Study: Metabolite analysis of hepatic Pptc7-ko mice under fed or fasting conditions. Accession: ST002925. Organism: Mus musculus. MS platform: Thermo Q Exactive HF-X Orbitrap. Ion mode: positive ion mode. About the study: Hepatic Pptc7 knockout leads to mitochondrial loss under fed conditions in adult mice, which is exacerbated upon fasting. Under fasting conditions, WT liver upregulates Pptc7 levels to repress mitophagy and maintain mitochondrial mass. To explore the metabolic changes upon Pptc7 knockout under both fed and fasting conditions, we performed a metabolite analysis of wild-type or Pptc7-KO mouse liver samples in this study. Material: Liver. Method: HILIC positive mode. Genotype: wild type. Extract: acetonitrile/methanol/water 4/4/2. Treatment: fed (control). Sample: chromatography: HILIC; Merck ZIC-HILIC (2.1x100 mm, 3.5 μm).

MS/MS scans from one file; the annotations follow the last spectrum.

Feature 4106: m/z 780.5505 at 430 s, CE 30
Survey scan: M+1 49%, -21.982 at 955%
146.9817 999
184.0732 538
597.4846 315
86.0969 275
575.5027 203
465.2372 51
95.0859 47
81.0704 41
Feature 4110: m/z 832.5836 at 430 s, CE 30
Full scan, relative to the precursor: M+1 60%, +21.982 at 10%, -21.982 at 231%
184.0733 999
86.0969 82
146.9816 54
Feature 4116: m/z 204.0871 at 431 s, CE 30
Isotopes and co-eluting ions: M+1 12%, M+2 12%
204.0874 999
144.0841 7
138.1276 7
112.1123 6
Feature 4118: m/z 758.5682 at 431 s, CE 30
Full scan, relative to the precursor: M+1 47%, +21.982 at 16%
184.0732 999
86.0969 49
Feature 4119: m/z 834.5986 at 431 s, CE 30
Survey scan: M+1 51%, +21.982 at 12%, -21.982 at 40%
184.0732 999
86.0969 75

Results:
4106 (780.5505): Ion C42H80NNaO8P+, likely [M+Na]+ of C42H80NO8P; structure open. Likely class: Glycerophospholipids. Confidence 0.97.
Fragment ions: 81.0704 C6H9+; 86.0969 C5H12N+; 95.0859 C7H11+; 146.9817 C2H5NaO4P+; 465.2372 C23H39NaO6P+
4110 (832.5836): Ion C48H83NO8P+, likely [M+H]+ of C48H82NO8P; structure open. Likely class: Glycerophospholipids.
Fragment ions: 86.0969 C5H12N+; 184.0733 C5H15NO4P+
4116 (204.0871): The ion is C9H18NS2+.
Fragment ions: 112.1123 C7H14N+; 138.1276 C9H16N+; 144.0841 C7H14NS+; 204.0874 C9H18NS2+ precursor
4118 (758.5682): Lipid PC 34:2 (C42H80NO8P, [M+H]+); chains and positions are not fixed.
Fragment ions: 86.0969 C5H12N+; 184.0732 C5H15NO4P+
4119 (834.5986): phosphatidylcholine; PC 40:6; C48H84NO8P; [M+H]+.
Fragment ions: 86.0969 C5H12N+; 184.0732 C5H15NO4P+
